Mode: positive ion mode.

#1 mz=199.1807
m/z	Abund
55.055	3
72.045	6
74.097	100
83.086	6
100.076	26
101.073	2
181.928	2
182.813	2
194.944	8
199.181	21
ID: Ion C11H23N2O+, likely [M+H]+ of C11H22N2O; structure open. Likely class: Organic carbonic acids and derivatives. Confidence 0.96. Observed at 7.4 min.
Candidates for C11H22N2O [M+H]+, with the chance of each: 3-cyclohexyl-1,1-diethylurea, CCN(CC)C(=O)NC1CCCCC1 0.20; not listed 0.80
Fragment ions: 199.181 precursor; 100.076 C5H10NO+ (loss of C6H13N); 83.086 C6H11+; 74.097 C4H12N+; 72.045 C3H6NO+

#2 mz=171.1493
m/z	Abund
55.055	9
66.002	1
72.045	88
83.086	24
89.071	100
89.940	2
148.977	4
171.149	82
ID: Ion C9H19N2O+, likely [M+H]+ of C9H18N2O; structure open. Confidence 0.91. Observed at 7.5 min.
Candidates for C9H18N2O [M+H]+, with the chance of each: 3-Cyclohexyl-1,1-dimethylurea, CN(C)C(=O)NC1CCCCC1 0.28; not listed 0.72
Fragment ions: 171.149 precursor; 89.071 C3H9N2O+ (loss of C6H10); 83.086 C6H11+ (loss of C3H8N2O); 72.045 C3H6NO+ (loss of C6H13N); 55.055 C4H7+

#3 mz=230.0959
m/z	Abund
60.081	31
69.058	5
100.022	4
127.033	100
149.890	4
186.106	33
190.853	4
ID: Composition C9H16N3O2S+; not identified further. Likely class: Carboxylic acids and derivatives. Confidence 1.00. Observed at 7.5 min.
Fragment ions: 186.106 C8H16N3S+ (loss of CO2); 127.033 C5H7N2S+; 100.022 C4H6NS+; 60.081 C3H10N+

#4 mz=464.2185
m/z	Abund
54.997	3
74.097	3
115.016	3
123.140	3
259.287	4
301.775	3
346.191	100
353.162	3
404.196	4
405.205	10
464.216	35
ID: No annotation. Observed at 7.5 min.

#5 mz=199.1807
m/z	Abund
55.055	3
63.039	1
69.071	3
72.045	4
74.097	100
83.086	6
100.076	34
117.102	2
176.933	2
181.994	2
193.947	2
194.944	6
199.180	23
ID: Ion C11H23N2O+, likely [M+H]+ of C11H22N2O; structure open. Likely class: Organic carbonic acids and derivatives. Confidence 0.96. Observed at 7.5 min.
Candidates for C11H22N2O [M+H]+, with the chance of each: 3-cyclohexyl-1,1-diethylurea, CCN(CC)C(=O)NC1CCCCC1 0.20; not listed 0.80
Fragment ions: 199.180 precursor; 100.076 C5H10NO+ (loss of C6H13N); 83.086 C6H11+; 74.097 C4H12N+; 72.045 C3H6NO+

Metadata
Sample origin: Trichormus variabilis ATCC 29413
Acquired on: Q Exactive HF
Study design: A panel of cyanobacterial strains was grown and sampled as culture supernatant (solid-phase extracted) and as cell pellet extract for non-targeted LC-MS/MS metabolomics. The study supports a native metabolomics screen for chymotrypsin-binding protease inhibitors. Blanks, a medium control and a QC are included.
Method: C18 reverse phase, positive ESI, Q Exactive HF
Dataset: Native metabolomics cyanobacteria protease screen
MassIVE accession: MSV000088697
